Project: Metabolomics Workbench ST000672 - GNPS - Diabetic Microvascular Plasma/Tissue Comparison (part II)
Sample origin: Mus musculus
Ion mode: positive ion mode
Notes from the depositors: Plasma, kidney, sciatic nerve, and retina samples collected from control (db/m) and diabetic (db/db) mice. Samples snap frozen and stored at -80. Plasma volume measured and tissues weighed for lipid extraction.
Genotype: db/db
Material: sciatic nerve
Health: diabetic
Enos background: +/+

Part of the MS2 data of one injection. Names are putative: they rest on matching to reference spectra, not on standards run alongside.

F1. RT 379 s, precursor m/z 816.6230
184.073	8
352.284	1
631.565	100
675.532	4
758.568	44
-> No confident match or formula.

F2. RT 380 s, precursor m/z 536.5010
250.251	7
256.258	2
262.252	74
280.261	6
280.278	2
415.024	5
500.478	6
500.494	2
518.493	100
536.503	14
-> C34H66NO3+; most likely C34H65NO3 as [M+H]+. No structure assigned. Likely class: Sphingolipids. Estimated probability 1.00.
Assigned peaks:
  536.503 precursor
  518.493 C34H64NO2+
  262.252 C18H32N+

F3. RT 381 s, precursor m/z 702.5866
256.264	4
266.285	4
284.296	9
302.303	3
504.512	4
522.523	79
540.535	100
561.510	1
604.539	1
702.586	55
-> C40H79NO8, [M+H]+: HexCer 34:0;O2 or an isomer (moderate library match). Only the total of carbons and double bonds is known. (hexosylceramide).
Assigned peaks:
  702.586 precursor
  540.535 C34H70NO3+
  522.523 C34H68NO2+
  504.512 C34H66NO+
  284.296 C18H38NO+
  266.285 C18H36N+
  256.264 C16H34NO+

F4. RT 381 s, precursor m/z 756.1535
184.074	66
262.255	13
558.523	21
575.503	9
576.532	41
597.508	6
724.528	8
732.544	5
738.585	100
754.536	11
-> Unassigned.

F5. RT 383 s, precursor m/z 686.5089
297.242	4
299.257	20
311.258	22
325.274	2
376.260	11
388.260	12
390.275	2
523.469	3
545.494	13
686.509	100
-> C38H73NO7P+; most likely C38H72NO7P as [M+H]+. No structure assigned. Likely class: Glycerophospholipids. Estimated probability 0.97.
Assigned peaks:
  686.509 precursor
  545.494 C36H65O3+
  390.275 C24H38O4+•
  388.260 C20H39NO4P+
  376.260 C19H39NO4P+
  325.274 C20H37O3+
  311.258 C19H35O3+
  299.257 C18H35O3+
  297.242 C18H33O3+

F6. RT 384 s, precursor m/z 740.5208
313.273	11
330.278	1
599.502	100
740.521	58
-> Composition C41H75NO8P+; not identified further. Likely class: Glycerophospholipids. Estimated probability 1.00.
Assigned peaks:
  740.521 precursor
  599.502 C39H67O4+
  313.273 C19H37O3+

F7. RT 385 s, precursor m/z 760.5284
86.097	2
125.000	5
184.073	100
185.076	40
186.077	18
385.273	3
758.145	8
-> Lipid: PC O-36:8 (C44H74NO7P, [M+H]+). Sum composition; the individual chains are not resolved.
Assigned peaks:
  184.073 C5H15NO4P+
  125.000 C2H6O4P+

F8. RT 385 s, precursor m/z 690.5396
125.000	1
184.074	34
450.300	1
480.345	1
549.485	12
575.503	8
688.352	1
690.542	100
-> Lipid: PC O-30:1 (C38H76NO7P, [M+H]+). Only the total of carbons and double bonds is known.
Assigned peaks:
  690.542 precursor
  575.503 C37H67O4+
  549.485 C35H65O4+
  184.074 C5H15NO4P+

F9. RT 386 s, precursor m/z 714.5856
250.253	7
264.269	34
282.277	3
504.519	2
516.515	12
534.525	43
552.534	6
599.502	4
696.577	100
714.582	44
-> Fragments are those of a hexosylceramide. Mass fits HexCer 18:1;O2/17:0, C41H79NO8, as [M+H]+.
Assigned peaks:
  714.582 precursor
  696.577 C41H78NO7+
  599.502 C39H67O4+
  552.534 C35H70NO3+
  534.525 C35H68NO2+
  516.515 C35H66NO+
  264.269 C18H34N+
  250.253 C17H32N+

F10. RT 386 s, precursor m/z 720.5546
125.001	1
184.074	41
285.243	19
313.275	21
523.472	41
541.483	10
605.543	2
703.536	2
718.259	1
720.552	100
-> phosphatidylcholine; PC 31:0; C39H78NO8P; [M+H]+.
Assigned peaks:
  720.552 precursor
  541.483 C33H65O5+
  523.472 C33H63O4+
  313.275 C19H37O3+
  285.243 C17H33O3+
  184.074 C5H15NO4P+

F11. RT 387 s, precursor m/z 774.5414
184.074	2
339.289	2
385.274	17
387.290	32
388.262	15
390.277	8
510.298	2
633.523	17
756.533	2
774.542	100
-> Composition C45H77NO7P+; not identified further. Likely class: Glycerophospholipids. Estimated probability 0.99.
Assigned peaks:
  774.542 precursor
  756.533 C45H75NO6P+
  510.298 C27H45NO6P+
  387.290 C25H39O3+
  339.289 C21H39O3+
  184.074 C5H15NO4P+

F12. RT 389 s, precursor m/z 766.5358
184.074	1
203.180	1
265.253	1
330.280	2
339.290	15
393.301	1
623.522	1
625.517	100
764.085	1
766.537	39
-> Fragments are those of a phosphatidylethanolamine. Mass fits PE 38:5, C43H76NO8P, as [M+H]+.
Assigned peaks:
  766.537 precursor
  339.290 C21H39O3+

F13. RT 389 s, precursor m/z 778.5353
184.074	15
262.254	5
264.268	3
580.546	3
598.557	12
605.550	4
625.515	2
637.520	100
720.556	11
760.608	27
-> Composition C44H77NO8P+; not identified further. Likely class: Glycerophospholipids. Estimated probability 0.97.
Assigned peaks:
  637.520 C42H69O4+
  605.550 C39H73O4+
  598.557 C40H72NO2+
  262.254 C18H32N+
  184.074 C5H15NO4P+

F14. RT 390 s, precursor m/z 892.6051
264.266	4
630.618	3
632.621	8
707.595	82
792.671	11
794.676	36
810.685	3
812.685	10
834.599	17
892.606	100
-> Fragments are those of a phosphatidylserine. Mass fits PS 44:6, C50H86NO10P, as [M+H]+. Only the total of carbons and double bonds is known.
Assigned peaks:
  892.606 precursor
  834.599 C48H85NO8P+

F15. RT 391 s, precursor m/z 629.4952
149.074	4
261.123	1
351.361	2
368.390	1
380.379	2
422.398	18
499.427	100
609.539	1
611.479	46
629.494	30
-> C35H69N2O5S+; most likely C35H68N2O5S as [M+H]+. No structure assigned. Estimated probability 0.98.
Candidates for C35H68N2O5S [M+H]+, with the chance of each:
  CCCCCCCCCCCCCCCCCCCCCCCC(=O)SCCNC(=O)CCNC(=O)C(O)C(C)(C)CO (in silico) (0.11)
  none of these (0.89)
Assigned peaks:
  629.494 precursor
  611.479 C35H67N2O4S+
  422.398 C27H52NO2+
  149.074 C5H13N2OS+

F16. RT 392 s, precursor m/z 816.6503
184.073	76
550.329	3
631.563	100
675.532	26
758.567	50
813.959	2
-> Lipid: PC 38:1 (C46H90NO8P, [M+H]+). Sum composition; the individual chains are not resolved.
Assigned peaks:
  758.567 C42H81NO8P+
  675.532 C38H76O7P+
  631.563 C41H75O4+
  184.073 C5H15NO4P+

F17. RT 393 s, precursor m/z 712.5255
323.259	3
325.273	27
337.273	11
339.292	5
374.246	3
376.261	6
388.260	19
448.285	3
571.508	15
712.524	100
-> C40H75NO7P+; most likely C40H74NO7P as [M+H]+. No structure assigned. Estimated probability 0.98.
Assigned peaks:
  712.524 precursor
  571.508 C38H67O3+
  448.285 C22H43NO6P+
  388.260 C20H39NO4P+
  376.261 C19H39NO4P+
  337.273 C21H37O3+
  325.273 C20H37O3+
  323.259 C20H35O3+

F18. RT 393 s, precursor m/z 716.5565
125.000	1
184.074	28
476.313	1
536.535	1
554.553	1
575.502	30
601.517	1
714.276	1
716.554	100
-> [M+H]+ of PC O-32:2, C40H78NO7P (rule-based lipid annotation). Sum composition; the individual chains are not resolved.
Assigned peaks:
  716.554 precursor
  575.502 C37H67O4+
  184.074 C5H15NO4P+

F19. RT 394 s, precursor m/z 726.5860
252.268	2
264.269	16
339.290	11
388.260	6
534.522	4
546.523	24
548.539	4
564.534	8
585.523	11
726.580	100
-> [M+H]+ of HexCer 18:1;O2/18:1, C42H79NO8 (rule-based lipid annotation). Double-bond positions are not determined.
Assigned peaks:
  585.523 C39H69O3+
  564.534 C36H70NO3+
  548.539 C36H70NO2+
  546.523 C36H68NO2+
  534.522 C35H68NO2+
  388.260 C24H36O4+•
  339.290 C21H39O3+
  264.269 C18H34N+
  252.268 C17H34N+

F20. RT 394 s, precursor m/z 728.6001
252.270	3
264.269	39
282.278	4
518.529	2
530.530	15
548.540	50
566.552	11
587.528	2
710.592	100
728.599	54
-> hexosylceramide; HexCer 18:1;O2/18:0; C42H81NO8; [M+H]+.
Assigned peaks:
  728.599 precursor
  710.592 C42H80NO7+
  566.552 C36H72NO3+
  548.540 C36H70NO2+
  530.530 C36H68NO+
  282.278 C18H36NO+
  264.269 C18H34N+

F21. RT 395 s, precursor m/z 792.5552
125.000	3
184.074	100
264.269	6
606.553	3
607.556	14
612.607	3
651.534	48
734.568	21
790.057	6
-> Precursor ion composition C45H79NO8P+; no structure assigned.
Assigned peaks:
  264.269 C18H34N+
  184.074 C5H15NO4P+

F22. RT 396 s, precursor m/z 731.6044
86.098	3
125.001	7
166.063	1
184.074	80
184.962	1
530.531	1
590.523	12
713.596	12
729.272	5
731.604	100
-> Lipid: SM 36:1;O2 (C41H83N2O6P, [M+H]+).
Assigned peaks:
  731.604 precursor
  713.596 C41H82N2O5P+
  184.074 C5H15NO4P+
  125.001 C2H6O4P+

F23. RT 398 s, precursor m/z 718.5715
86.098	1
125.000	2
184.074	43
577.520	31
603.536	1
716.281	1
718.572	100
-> Level 3: PC O-32:1 | C40H80NO7P | [M+H]+. Only the total of carbons and double bonds is known.
Assigned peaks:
  718.572 precursor
  577.520 C37H69O4+
  184.074 C5H15NO4P+

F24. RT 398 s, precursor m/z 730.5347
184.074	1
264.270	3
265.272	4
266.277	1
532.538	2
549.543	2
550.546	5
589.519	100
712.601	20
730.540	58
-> [M+H]+ of PE 35:2, C40H76NO8P (rule-based lipid annotation). Sum composition; the individual chains are not resolved.
Assigned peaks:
  730.540 precursor
  589.519 C38H69O4+

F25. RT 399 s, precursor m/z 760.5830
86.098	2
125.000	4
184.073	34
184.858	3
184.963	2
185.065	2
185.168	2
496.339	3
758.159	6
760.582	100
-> PC 34:1, C42H82NO8P, [M+H]+; phosphatidylcholine by its class-specific fragments. Only the total of carbons and double bonds is known.
Assigned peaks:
  760.582 precursor
  496.339 C24H51NO7P+
  184.073 C5H15NO4P+
  125.000 C2H6O4P+

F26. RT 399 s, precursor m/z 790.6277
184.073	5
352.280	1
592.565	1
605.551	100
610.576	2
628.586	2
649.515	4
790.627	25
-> No confident match or formula.

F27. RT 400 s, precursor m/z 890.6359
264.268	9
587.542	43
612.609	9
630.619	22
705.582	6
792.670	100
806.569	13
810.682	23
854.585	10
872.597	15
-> C48H92NO11S+; most likely C48H91NO11S as [M+H]+. No structure assigned. Likely class: Sphingolipids. Estimated probability 0.98.
Assigned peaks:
  810.682 C48H92NO8+
  806.569 C47H82O8S+•
  792.670 C48H90NO7+
  630.619 C42H80NO2+
  264.268 C18H34N+

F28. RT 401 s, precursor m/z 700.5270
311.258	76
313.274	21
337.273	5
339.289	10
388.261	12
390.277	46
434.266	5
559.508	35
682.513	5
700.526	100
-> C39H75NO7P+; most likely C39H74NO7P as [M+H]+. No structure assigned. Likely class: Glycerophospholipids. Estimated probability 1.00.
Assigned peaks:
  700.526 precursor
  559.508 C37H67O3+
  434.266 C21H41NO6P+
  390.277 C20H41NO4P+
  388.261 C20H39NO4P+
  339.289 C21H39O3+
  337.273 C21H37O3+
  313.274 C19H37O3+
  311.258 C19H35O3+

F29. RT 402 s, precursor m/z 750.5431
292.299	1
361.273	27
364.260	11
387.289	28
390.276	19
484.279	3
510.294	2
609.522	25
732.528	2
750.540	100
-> C43H77NO7P+; most likely C43H76NO7P as [M+H]+. No structure assigned. Likely class: Glycerophospholipids. Estimated probability 0.98.
Assigned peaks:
  750.540 precursor
  390.276 C20H41NO4P+
  387.289 C25H39O3+
  364.260 C18H39NO4P+
  361.273 C23H37O3+
  292.299 C20H38N+

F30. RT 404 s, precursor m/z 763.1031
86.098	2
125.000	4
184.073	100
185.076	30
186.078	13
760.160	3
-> Not annotated.

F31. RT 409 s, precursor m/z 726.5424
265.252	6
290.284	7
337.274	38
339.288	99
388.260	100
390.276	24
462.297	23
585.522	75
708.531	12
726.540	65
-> C41H77NO7P+; most likely C41H76NO7P as [M+H]+. No structure assigned. Estimated probability 0.99.
Assigned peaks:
  726.540 precursor
  708.531 C41H75NO6P+
  585.522 C39H69O3+
  462.297 C23H45NO6P+
  390.276 C20H41NO4P+
  388.260 C20H39NO4P+
  339.288 C21H39O3+
  337.274 C21H37O3+
  290.284 C20H36N+
  265.252 C18H33O+

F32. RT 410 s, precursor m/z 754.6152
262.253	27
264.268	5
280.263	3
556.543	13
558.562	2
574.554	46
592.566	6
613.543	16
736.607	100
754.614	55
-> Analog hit: HexCer 42:2;O2 | [M+H]+ | delta -56.0626 | -C4H8. Formula C44H83NO8, [M+H]+. Probably C4H8 fewer (shorter chain); the site is not known. The formula is firmer than the structure.
Assigned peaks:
  754.614 precursor
  736.607 C44H82NO7+
  574.554 C38H72NO2+
  280.263 C18H34NO+
  262.253 C18H32N+

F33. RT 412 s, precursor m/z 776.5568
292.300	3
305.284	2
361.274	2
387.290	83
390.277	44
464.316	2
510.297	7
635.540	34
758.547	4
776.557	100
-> C45H79NO7P+; most likely C45H78NO7P as [M+H]+. No structure assigned. Likely class: Glycerophospholipids. Estimated probability 0.99.
Assigned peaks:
  776.557 precursor
  758.547 C45H77NO6P+
  635.540 C43H71O3+
  510.297 C27H45NO6P+
  387.290 C25H39O3+

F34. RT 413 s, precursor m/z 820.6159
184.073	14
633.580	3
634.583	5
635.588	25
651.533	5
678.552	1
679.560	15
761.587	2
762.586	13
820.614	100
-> Lipid: PC O-40:6 (C48H86NO7P, [M+H]+). Sum composition; the individual chains are not resolved.
Assigned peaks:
  820.614 precursor
  761.587 C46H82O6P+
  633.580 C41H77O4+
  184.073 C5H15NO4P+

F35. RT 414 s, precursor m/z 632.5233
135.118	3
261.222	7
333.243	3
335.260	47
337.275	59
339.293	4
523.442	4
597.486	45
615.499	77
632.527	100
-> Composition C39H70NO5+; not identified further. Estimated probability 1.00.
Assigned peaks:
  632.527 precursor
  615.499 C39H67O5+
  597.486 C39H65O4+
  337.275 C21H37O3+
  261.222 C18H29O+

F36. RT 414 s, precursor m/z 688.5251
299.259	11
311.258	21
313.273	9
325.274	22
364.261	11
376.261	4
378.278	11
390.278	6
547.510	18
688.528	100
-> C38H75NO7P+; most likely C38H74NO7P as [M+H]+. No structure assigned. Estimated probability 1.00.
Assigned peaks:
  688.528 precursor
  547.510 C36H67O3+
  390.278 C20H41NO4P+
  376.261 C19H39NO4P+
  364.261 C18H39NO4P+
  325.274 C20H37O3+
  313.273 C19H37O3+
  311.258 C19H35O3+
  299.259 C18H35O3+

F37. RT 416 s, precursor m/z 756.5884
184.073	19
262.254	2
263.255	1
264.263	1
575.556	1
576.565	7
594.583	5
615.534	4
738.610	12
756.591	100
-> Best ion formula, uncertain: C43H83NO7P+. Estimated probability 0.54.
Assigned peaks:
  756.591 precursor
  615.534 C40H71O4+
  594.583 C38H76NO3+
  262.254 C18H32N+
  184.073 C5H15NO4P+

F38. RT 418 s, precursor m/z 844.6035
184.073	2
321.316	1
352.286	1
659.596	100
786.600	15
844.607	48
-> Fragments are those of a phosphatidylserine. Mass fits PS 40:2, C46H86NO10P, as [M+H]+. Sum composition; the individual chains are not resolved.
Assigned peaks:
  844.607 precursor
  786.600 C44H85NO8P+
  659.596 C43H79O4+
